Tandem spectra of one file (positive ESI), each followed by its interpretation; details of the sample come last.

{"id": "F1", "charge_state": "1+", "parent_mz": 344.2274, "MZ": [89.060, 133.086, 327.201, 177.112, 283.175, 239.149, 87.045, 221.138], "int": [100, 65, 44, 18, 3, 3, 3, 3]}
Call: Assigned ions: 327.201 C14H31O8+, 177.112 C8H17O4+, 133.086 C6H13O3+, 89.060 C4H9O2+. heptaethylene glycol, OCCOCCOCCOCCOCCOCCOCCO; C14H30O8, [M+NH4]+. No standard was run. Class: Organooxygen compounds. RT 2.6 min.
Chance of each structure for C14H30O8 [M+NH4]+: heptaethylene glycol, OCCOCCOCCOCCOCCOCCOCCO (0.96) | something else (0.04)

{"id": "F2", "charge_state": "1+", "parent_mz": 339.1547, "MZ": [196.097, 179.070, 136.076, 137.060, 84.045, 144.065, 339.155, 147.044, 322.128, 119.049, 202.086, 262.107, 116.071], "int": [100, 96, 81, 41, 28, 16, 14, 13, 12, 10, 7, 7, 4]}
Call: Fragment formulas: 196.097 C10H14NO3+, 179.070 C10H11O3+. Composition C16H23N2O6+; not identified further. Class: Carboxylic acids and derivatives. RT 2.6 min.

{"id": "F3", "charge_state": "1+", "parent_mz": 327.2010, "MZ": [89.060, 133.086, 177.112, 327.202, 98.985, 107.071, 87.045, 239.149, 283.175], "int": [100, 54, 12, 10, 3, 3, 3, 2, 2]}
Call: Fragments: 177.112 C8H17O4+, 133.086 C6H13O3+, 89.060 C4H9O2+. Composition C14H31O8+; not identified further. Class: Organooxygen compounds. May be an in-source fragment of F1. RT 2.6 min.

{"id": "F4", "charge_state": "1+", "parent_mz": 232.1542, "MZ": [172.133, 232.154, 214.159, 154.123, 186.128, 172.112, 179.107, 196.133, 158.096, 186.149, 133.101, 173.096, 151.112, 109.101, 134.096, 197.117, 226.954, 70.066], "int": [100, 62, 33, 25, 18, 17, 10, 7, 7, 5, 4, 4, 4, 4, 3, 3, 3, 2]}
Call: Composition C11H22NO4+; not identified further. RT 2.7 min.

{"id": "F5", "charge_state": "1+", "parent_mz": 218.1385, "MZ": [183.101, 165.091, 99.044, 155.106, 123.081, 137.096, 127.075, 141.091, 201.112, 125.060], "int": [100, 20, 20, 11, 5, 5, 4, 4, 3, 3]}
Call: Composition C10H20NO4+; not identified further. RT 2.7 min.

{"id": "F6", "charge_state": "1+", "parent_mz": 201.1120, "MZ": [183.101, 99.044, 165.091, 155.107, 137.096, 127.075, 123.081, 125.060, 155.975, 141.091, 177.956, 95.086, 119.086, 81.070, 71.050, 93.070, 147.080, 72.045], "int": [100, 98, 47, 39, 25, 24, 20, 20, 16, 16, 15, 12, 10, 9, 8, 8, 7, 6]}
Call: Fragments: 183.101 C10H15O3+, 165.091 C10H13O2+, 155.107 C9H15O2+, 99.044 C5H7O2+. Composition C10H17O4+; not identified further. RT 2.7 min.

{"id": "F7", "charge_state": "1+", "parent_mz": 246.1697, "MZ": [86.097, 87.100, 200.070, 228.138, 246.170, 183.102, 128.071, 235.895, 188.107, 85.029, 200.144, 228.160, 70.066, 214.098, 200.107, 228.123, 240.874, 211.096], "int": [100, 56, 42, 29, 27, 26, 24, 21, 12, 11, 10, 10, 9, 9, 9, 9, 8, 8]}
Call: Assigned ions: 183.102 C10H15O3+, 128.071 C6H10NO2+, 86.097 C5H12N+. Composition C12H24NO4+; not identified further. Class: Carboxylic acids and derivatives. RT 2.7 min.

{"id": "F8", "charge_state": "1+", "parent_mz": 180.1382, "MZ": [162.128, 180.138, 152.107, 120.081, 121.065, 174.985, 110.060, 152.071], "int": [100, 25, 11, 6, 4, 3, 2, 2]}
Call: Main product ions: 162.128 C11H16N+, 152.107 C9H14NO+, 120.081 C8H10N+. Composition C11H18NO+; not identified further. RT 2.7 min.

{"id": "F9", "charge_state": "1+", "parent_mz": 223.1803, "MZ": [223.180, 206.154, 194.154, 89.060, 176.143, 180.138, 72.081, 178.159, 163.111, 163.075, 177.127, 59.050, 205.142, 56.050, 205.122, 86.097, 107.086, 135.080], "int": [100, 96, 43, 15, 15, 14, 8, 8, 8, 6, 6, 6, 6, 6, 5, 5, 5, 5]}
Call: Likely formula C13H22N2O ([M+H]+, ion C13H23N2O+). RT 2.7 min.

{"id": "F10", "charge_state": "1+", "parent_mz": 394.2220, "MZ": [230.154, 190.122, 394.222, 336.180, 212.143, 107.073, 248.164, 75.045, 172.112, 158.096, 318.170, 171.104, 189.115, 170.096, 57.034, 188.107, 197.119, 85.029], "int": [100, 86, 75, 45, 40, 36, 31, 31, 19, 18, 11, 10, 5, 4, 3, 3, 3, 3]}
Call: Composition C21H32NO6+; not identified further. RT 2.7 min.

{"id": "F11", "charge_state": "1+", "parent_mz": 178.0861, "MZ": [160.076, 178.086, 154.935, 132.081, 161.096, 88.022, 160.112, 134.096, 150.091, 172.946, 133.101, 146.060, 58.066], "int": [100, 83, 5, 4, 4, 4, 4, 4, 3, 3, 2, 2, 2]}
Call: Composition C10H12NO2+; not identified further. RT 2.8 min.

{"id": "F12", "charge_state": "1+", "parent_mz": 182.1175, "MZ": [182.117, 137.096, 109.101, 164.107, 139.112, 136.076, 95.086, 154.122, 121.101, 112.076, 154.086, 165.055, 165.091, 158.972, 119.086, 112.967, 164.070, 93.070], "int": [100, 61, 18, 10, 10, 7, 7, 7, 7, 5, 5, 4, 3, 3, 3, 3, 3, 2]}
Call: Peaks explained: 164.107 C10H14NO+, 139.112 C9H15O+, 137.096 C9H13O+, 136.076 C8H10NO+, 109.101 C8H13+, 95.086 C7H11+. Composition C10H16NO2+; not identified further. RT 2.8 min.

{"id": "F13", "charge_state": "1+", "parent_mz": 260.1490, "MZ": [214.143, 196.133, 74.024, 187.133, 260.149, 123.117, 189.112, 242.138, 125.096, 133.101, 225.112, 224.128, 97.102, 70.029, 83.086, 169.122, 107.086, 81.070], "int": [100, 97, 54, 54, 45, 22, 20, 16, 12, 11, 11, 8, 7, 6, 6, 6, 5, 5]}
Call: Likely formula C12H21NO5 ([M+H]+, ion C12H22NO5+). RT 2.8 min.

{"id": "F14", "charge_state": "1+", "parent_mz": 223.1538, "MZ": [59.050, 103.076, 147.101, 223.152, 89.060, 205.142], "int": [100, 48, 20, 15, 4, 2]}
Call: Likely formula C10H22O5 ([M+H]+, ion C10H23O5+). Class: Organooxygen compounds. RT 2.8 min.
Chance of each structure for C10H22O5 [M+H]+: Tetraglyme, COCCOCCOCCOCCOC (0.19) | 1-[2-[2-(2-methoxyethoxy)ethoxy]ethoxy]propan-2-ol, COCCOCCOCCOCC(C)O (0.08) | something else (0.73)

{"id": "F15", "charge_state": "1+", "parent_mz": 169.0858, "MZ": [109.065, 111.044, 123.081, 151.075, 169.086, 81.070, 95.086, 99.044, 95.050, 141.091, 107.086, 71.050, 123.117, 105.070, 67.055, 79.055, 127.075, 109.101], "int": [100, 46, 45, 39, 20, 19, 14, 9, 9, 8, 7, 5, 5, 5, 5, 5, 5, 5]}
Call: Fragments: 123.081 C8H11O+, 111.044 C6H7O2+, 109.065 C7H9O+. Composition C9H13O3+; not identified further. RT 2.9 min.
Chance of each structure for C9H12O3 [M+H]+: 3-methyl-2-(3-oxobutyl)-2H-furan-5-one, CC(=O)CCC1OC(=O)C=C1C (0.18) | Epoxyoxophorone, CC1(C)CC(=O)C2OC2(C)C1=O (0.04) | 2-(3-oxobutyl)cyclopentane-1,3-dione, CC(=O)CCC1C(=O)CCC1=O (0.03) | CC(=O)CCC1=C(C)COC1=O (in silico) (0.03) | something else (0.72)

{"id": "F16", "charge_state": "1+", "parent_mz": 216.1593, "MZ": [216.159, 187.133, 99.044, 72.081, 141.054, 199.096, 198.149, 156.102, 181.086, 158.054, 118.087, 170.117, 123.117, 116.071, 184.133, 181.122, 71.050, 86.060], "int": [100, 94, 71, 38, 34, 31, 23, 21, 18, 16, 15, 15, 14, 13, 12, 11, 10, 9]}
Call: Likely formula C11H21NO3 ([M+H]+, ion C11H22NO3+). RT 2.9 min.

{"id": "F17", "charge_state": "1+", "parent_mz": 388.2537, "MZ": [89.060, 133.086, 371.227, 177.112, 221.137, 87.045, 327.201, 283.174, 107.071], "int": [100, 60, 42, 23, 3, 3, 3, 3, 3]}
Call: Octaethylene glycol, OCCOCCOCCOCCOCCOCCOCCOCCO; C16H34O9, [M+NH4]+. No standard was run. Class: Organooxygen compounds. RT 2.9 min.
Chance of each structure for C16H34O9 [M+NH4]+: Octaethylene glycol, OCCOCCOCCOCCOCCOCCOCCOCCO (0.92) | something else (0.08)

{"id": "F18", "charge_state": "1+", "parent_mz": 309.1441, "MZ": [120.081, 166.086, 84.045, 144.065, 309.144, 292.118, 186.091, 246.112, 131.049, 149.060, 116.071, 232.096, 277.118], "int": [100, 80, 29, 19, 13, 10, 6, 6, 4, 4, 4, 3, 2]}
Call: Assigned ions: 292.118 C15H18NO5+, 186.091 C12H12NO+, 166.086 C9H12NO2+, 144.065 C6H10NO3+, 120.081 C8H10N+, 84.045 C4H6NO+. Likely formula C15H20N2O5 ([M+H]+, ion C15H21N2O5+). Class: Carboxylic acids and derivatives. RT 2.9 min.
Chance of each structure for C15H20N2O5 [M+H]+: COC(=O)C(N)CCC(=O)NC(Cc1ccccc1)C(=O)O (in silico) (0.16) | something else (0.84)

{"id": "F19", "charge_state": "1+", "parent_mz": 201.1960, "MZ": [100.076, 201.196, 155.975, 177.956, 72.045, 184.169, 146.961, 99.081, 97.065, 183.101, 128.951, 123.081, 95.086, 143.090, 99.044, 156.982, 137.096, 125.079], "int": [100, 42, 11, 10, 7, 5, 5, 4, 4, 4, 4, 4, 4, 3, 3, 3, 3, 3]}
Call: Likely formula C11H24N2O ([M+H]+, ion C11H25N2O+). RT 2.9 min.

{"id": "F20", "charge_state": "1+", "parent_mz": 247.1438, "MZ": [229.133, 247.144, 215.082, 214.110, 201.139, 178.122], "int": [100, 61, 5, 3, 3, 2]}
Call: Composition C14H19N2O2+; not identified further. RT 2.9 min.

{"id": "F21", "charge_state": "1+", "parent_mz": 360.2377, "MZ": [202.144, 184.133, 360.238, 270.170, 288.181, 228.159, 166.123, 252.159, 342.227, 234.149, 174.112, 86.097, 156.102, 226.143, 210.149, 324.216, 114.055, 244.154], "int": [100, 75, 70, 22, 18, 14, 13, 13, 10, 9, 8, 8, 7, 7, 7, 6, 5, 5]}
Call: Fragments: 202.144 C10H20NO3+, 184.133 C10H18NO2+. Likely formula C18H33NO6 ([M+H]+, ion C18H34NO6+). RT 3.0 min.

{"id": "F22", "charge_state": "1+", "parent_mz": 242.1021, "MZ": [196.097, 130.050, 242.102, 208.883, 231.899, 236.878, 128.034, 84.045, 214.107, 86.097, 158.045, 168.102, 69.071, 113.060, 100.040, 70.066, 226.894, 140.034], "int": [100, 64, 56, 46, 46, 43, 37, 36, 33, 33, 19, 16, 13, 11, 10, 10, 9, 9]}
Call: Composition C11H16NO5+; not identified further. Class: Carboxylic acids and derivatives. RT 3.0 min.

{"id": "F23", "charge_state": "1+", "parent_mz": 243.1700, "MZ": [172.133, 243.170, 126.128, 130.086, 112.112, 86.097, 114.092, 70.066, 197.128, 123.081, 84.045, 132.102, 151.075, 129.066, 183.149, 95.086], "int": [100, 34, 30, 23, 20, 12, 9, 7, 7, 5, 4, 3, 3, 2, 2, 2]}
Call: Fragment formulas: 172.133 C9H18NO2+, 130.086 C6H12NO2+, 126.128 C8H16N+, 114.092 C6H12NO+, 112.112 C7H14N+, 86.097 C5H12N+. Likely formula C12H22N2O3 ([M+H]+, ion C12H23N2O3+). Class: Carboxylic acids and derivatives. RT 3.0 min.

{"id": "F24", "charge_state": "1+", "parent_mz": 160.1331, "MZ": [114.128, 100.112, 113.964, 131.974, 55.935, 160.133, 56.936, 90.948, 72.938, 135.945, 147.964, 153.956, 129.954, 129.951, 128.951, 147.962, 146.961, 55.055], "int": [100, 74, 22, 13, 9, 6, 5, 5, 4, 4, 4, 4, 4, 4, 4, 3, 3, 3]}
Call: Composition C8H18NO2+; not identified further. Class: Carboxylic acids and derivatives. RT 3.0 min.

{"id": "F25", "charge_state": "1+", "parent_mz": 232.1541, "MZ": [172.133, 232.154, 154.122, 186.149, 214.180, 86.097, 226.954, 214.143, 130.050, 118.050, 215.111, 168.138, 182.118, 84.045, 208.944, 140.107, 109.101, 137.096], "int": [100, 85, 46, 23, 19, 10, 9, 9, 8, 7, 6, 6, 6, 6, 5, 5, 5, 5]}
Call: Composition C11H22NO4+; not identified further. Class: Carboxylic acids and derivatives. RT 3.0 min.

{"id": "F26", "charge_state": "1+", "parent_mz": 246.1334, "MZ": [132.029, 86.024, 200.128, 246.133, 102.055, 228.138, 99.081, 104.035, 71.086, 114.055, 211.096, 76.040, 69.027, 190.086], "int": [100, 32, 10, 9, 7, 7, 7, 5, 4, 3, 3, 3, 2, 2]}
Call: Peaks explained: 200.128 C10H18NO3+, 132.029 C4H6NO4+, 102.055 C4H8NO2+, 86.024 C3H4NO2+. Likely formula C11H19NO5 ([M+H]+, ion C11H20NO5+). Class: Carboxylic acids and derivatives. RT 3.0 min.
Chance of each structure for C11H19NO5 [M+H]+: CCCCCC(=O)CC(NCC(=O)O)C(=O)O (in silico) (0.20) | something else (0.80)

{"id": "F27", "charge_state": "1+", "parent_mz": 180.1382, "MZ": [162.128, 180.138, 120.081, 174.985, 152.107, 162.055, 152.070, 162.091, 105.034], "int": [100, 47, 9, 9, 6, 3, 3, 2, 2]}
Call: Main product ions: 162.128 C11H16N+, 152.107 C9H14NO+, 120.081 C8H10N+. Composition C11H18NO+; not identified further. RT 3.1 min.

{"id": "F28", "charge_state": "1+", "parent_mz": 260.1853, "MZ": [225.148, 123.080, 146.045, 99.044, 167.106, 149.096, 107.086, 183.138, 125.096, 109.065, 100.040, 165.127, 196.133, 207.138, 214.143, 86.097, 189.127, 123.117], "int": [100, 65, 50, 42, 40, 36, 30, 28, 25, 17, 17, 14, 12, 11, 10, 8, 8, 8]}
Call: Fragments: 225.148 C13H21O3+, 167.106 C10H15O2+, 149.096 C10H13O+, 123.080 C8H11O+, 107.086 C8H11+, 99.044 C5H7O2+. Composition C13H26NO4+; not identified further. RT 3.1 min.

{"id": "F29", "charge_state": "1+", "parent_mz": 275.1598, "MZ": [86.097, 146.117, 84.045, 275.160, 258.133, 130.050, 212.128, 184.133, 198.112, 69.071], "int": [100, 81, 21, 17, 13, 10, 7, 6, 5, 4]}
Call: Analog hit: gamma-Glutamylleucine | CC(C)CC(N=C(O)CCC(N)C(=O)O)C(=O)O | [M+H]+ | delta +14.0157 | +CH2. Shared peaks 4, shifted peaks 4. So [M+H]+ of C12H22N2O5. Reads as one more CH2 (methylated form or homolog). RT 3.1 min.

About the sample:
Source given for the study: environmental samples
Preparation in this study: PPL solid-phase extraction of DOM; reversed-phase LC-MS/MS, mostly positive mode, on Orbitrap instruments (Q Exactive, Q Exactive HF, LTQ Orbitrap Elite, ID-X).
Material: algae extract
Extract: PPL solid-phase extraction
Method: laboratory 9
Project: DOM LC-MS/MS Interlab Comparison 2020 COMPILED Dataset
